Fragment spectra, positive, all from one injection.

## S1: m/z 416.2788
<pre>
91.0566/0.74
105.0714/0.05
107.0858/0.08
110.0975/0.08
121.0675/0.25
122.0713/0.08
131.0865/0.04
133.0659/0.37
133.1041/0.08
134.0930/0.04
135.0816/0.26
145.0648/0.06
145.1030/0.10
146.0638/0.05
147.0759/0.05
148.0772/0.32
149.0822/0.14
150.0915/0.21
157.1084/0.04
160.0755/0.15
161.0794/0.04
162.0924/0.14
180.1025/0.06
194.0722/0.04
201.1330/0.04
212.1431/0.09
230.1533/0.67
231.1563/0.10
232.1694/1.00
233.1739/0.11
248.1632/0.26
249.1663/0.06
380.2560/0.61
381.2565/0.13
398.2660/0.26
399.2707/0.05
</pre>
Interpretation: C25H37NO4, seen as [M+H]+. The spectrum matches Salmeterol, OCc1cc(C(O)CNCCCCCCOCCCCc2ccccc2)ccc1O (MSI level 2). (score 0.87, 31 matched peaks). Observed at 5.1 min.
Peak formulas, by exact mass: 107.0858: C8H11+ from *CCc1ccccc1; 110.0975: C7H12N+; 131.0865: C10H11+; 133.0659: C9H9O+; 135.0816: C9H11O+; 145.0648: C10H9O+; 148.0772: C9H10NO+; 150.0915: C9H12NO+; 160.0755: C10H10NO+; 162.0924: C10H12NO+; 232.1694: C15H22NO+

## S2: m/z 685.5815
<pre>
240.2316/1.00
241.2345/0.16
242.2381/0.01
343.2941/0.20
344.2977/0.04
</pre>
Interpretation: Ion formula C38H77N4O6+; adduct and structure open. Estimated probability 0.97. Observed at 5.4 min.
Chance of each structure for C19H38N2O3 [2M+H]+: Lauramidopropyl betaine, CCCCCCCCCCCC(=O)NCCC[N+](C)(C)CC(=O)[O-] 0.30; not listed 0.70

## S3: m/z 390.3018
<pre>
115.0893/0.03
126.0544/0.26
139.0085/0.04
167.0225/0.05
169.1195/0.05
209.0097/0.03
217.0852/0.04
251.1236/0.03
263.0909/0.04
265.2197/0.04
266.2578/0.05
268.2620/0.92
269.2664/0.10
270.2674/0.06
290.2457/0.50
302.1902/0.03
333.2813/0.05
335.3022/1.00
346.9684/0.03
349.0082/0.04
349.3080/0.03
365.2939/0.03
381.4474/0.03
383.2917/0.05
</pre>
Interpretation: Unassigned. Observed at 6.0 min.

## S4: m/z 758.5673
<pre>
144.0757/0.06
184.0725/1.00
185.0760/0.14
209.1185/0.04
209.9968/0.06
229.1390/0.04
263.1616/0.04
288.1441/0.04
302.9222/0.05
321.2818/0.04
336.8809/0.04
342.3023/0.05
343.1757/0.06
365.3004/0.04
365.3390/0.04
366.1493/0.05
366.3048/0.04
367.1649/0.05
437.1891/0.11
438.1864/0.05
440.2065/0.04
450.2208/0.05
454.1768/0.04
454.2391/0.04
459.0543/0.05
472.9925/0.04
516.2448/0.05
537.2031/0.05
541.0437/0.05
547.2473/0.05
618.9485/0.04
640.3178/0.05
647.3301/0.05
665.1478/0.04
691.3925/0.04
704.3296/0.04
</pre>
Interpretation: Lipid: PC 34:2 (C42H80NO8P, [M+H]+). Observed at 6.1 min.
Peak formulas, by exact mass: 209.1185: C12H17O3+; 209.9968: C8H5NO4P+; 342.3023: C20H40NO3+

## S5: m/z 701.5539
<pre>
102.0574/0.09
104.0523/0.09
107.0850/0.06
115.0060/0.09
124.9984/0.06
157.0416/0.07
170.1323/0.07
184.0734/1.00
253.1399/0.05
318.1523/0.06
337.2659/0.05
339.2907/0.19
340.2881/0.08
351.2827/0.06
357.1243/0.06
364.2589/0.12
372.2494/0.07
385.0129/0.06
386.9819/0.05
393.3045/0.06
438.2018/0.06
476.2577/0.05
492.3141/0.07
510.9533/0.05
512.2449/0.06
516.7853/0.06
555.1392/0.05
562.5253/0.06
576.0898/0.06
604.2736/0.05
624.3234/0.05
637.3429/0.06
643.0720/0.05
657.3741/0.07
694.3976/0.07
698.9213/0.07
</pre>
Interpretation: Fragments are those of a sphingomyelin. Mass fits SM 34:2;O2, C39H77N2O6P, as [M+H]+. Only the total of carbons and double bonds is known. Observed at 6.2 min.
Peak formulas, by exact mass: 107.0850: C8H11+; 124.9984: C4HN2O3+; 339.2907: C21H39O3+

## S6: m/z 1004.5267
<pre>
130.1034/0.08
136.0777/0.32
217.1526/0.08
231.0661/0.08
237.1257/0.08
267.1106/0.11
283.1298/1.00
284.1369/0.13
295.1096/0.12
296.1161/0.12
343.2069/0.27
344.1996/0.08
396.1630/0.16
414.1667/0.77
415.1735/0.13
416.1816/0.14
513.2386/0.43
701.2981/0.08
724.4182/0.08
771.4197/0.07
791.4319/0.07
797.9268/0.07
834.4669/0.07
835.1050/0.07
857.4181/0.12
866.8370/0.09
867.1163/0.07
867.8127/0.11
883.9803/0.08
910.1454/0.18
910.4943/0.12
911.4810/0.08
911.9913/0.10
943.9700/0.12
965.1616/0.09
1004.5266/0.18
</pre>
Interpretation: Unassigned. Observed at 6.2 min.

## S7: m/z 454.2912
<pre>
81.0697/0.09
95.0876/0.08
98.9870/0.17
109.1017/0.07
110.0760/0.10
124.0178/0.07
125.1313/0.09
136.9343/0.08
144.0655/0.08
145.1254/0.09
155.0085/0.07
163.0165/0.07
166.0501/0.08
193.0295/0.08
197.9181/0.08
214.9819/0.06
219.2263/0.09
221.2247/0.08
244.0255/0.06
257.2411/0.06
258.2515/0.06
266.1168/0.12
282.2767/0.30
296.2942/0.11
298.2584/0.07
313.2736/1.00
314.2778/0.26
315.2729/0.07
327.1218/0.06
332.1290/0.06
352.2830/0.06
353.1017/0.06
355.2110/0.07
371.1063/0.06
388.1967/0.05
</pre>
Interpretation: Fragments are those of a lysophosphatidylethanolamine. Mass fits LPE 16:0, C21H44NO7P, as [M+H]+. Observed at 6.7 min.
Peak formulas, by exact mass: 81.0697: C6H9+; 109.1017: C8H13+; 144.0655: C6H10NO3+; 163.0165: C5H8O4P+; 166.0501: C8H8NO3+; 266.1168: C10H21NO5P+; 313.2736: C19H37O3+

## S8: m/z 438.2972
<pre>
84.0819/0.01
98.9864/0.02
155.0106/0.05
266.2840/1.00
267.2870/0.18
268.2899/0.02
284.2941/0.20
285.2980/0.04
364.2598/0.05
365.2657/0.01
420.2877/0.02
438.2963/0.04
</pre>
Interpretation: Lipid LPE O-16:1 (C21H44NO6P, [M+H]+), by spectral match. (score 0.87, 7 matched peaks). Observed at 6.9 min.
Peak formulas, by exact mass: 84.0819: C5H10N+; 155.0106: C3H8O5P+; 266.2840: C18H36N+; 420.2877: C21H43NO5P+ loss of H2O; 438.2963: precursor

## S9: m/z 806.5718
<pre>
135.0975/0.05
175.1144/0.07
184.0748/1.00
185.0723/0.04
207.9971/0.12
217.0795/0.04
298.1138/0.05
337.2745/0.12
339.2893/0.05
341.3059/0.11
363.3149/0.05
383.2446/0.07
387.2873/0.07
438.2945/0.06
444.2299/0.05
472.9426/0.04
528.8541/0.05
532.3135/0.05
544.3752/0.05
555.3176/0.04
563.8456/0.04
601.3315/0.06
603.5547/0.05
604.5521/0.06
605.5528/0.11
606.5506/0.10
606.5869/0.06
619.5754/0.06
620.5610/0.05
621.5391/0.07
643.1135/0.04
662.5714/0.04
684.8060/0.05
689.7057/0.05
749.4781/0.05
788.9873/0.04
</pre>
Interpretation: PC 38:6, C46H80NO8P, [M+H]+; phosphatidylcholine by its class-specific fragments. Observed at 6.9 min.
Peak formulas, by exact mass: 337.2745: C21H37O3+; 339.2893: C21H39O3+; 341.3059: C21H41O3+; 603.5547: C43H71O+; 605.5528: C39H73O4+; 606.5506: C38H72NO4+; 606.5869: C39H76NO3+; 620.5610: C39H74NO4+; 621.5391: C39H74O3P+

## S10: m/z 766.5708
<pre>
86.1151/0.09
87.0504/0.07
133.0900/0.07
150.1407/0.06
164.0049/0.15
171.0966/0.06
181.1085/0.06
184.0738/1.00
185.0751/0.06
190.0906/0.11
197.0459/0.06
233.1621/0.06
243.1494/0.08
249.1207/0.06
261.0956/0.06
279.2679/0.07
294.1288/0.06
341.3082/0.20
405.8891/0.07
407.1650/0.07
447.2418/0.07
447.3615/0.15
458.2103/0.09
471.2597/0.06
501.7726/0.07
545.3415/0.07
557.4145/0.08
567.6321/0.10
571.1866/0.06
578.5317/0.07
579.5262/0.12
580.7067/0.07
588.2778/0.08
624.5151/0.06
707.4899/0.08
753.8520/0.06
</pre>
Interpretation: [M+H]+ of PC O-36:5, C44H80NO7P (rule-based lipid annotation). Observed at 7.0 min.
Peak formulas, by exact mass: 279.2679: C19H35O+; 341.3082: C24H39N+•; 447.3615: C25H52O4P+; 624.5151: C37H71NO4P+

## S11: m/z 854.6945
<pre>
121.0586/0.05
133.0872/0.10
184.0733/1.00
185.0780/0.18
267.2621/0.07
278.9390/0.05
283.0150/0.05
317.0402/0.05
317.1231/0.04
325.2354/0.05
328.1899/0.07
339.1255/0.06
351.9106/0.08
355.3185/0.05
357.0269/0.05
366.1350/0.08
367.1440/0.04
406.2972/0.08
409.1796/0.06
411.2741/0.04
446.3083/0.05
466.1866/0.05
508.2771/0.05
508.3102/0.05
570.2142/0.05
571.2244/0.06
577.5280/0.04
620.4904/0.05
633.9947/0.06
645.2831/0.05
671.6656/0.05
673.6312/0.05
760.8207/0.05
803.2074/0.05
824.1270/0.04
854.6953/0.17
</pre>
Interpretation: ether phosphatidylcholine; PC O-42:3; C50H96NO7P; [M+H]+. Only the total of carbons and double bonds is known. Observed at 7.0 min.
Peak formulas, by exact mass: 328.1899: C13H31NO6P+; 406.2972: C24H40NO4+; 854.6953: precursor

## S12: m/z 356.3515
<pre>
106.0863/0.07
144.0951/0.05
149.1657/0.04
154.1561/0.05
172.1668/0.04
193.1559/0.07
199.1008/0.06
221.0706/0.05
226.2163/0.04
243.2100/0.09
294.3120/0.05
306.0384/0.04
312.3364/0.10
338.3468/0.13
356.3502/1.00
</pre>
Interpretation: Unassigned. Observed at 7.2 min.

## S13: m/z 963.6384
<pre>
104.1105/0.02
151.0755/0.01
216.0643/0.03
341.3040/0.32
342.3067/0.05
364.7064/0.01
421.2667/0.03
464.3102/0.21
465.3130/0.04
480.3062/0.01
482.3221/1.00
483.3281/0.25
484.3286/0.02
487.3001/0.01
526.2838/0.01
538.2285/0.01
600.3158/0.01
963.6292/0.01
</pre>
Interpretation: Ion formula C46H97N2O14P2+; adduct and structure open. Class: Glycerophospholipids. Estimated probability 0.95. Observed at 7.4 min.

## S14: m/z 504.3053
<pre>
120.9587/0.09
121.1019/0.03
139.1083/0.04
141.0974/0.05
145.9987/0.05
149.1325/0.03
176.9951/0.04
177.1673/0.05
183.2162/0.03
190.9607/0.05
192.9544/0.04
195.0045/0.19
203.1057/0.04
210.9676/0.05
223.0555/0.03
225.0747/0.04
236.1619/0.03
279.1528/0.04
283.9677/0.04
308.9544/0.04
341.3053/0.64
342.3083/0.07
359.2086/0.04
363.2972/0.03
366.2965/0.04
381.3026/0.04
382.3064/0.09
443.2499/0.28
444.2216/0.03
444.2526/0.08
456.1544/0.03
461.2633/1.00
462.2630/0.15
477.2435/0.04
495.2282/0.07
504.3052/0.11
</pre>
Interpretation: C23H48NO7P, [M+Na]+: LPE 18:0 or an isomer (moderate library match). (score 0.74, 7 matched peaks). Observed at 7.4 min.
Peak formulas, by exact mass: 145.9987: C2H6NNaO3P+; 195.0045: C3H9NaO6P+; 341.3053: C21H41O3+; 461.2633: C21H43NaO7P+ loss of C2H5N; 504.3052: precursor

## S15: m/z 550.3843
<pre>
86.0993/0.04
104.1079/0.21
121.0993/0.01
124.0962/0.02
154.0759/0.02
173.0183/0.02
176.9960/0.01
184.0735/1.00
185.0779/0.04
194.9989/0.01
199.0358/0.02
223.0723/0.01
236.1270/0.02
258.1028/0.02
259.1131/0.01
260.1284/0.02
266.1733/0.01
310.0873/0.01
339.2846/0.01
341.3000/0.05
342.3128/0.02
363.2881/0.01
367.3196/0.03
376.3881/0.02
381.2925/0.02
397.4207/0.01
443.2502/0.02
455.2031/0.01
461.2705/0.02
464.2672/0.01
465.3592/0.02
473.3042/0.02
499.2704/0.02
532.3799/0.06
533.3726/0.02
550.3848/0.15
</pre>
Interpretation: lysophosphatidylcholine; LPC 20:1; C28H56NO7P; [M+H]+. Observed at 7.5 min.
Peak formulas, by exact mass: 104.1079: C5H14NO+; 532.3799: C28H55NO6P+ loss of H2O; 550.3848: precursor

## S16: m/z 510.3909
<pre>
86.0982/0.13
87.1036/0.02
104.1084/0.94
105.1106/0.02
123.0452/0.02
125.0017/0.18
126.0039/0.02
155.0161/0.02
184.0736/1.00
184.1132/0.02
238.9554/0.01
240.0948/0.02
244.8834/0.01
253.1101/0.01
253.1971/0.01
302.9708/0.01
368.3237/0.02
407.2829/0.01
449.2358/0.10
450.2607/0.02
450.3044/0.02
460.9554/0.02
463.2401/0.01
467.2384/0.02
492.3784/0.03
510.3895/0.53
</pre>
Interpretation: C26H56NO6P, seen as [M+H]+: LPC O-18:0. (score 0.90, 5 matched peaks). Observed at 7.5 min.

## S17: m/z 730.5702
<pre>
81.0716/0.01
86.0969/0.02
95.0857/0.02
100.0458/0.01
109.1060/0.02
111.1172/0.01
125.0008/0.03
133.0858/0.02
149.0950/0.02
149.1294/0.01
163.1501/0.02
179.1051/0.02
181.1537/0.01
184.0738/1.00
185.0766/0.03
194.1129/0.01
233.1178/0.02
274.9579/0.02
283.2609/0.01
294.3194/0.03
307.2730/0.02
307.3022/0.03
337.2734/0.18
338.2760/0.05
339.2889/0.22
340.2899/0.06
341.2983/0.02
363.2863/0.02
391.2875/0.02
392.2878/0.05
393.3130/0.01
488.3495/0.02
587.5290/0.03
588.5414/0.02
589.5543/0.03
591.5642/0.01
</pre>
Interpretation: Ion formula C41H81NO7P+; adduct and structure open. Estimated probability 1.00. Observed at 7.5 min.
Peak formulas, by exact mass: 337.2734: C21H37O3+; 339.2889: C21H39O3+

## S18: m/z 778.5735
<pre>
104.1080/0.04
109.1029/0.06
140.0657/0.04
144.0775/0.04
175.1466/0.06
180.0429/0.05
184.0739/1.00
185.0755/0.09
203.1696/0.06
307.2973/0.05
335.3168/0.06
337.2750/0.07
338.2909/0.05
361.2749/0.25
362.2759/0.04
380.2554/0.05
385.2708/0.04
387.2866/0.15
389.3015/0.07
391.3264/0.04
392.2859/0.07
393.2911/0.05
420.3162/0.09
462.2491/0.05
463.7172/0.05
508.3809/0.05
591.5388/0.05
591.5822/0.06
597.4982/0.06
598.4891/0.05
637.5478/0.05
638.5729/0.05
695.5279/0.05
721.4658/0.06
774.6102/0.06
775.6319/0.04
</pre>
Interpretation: Best ion formula, uncertain: C45H81NO7P+. Estimated probability 0.79. Observed at 7.6 min.
Peak formulas, by exact mass: 104.1080: C5H14NO+; 180.0429: C5H11NO4P+; 337.2750: C21H37O3+; 361.2749: C23H37O3+; 385.2708: C18H42O6P+; 591.5388: C38H71O4+

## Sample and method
Organism: Homo sapiens
Acquired on: maXis
Sample: method: Bruker maXis Impact II, C18 reversed-phase LC-MS/MS; clinical group: cystic fibrosis; material: sputum; extract: ethyl acetate and methanol
Dataset: Longitudinal CF Sputum Samples
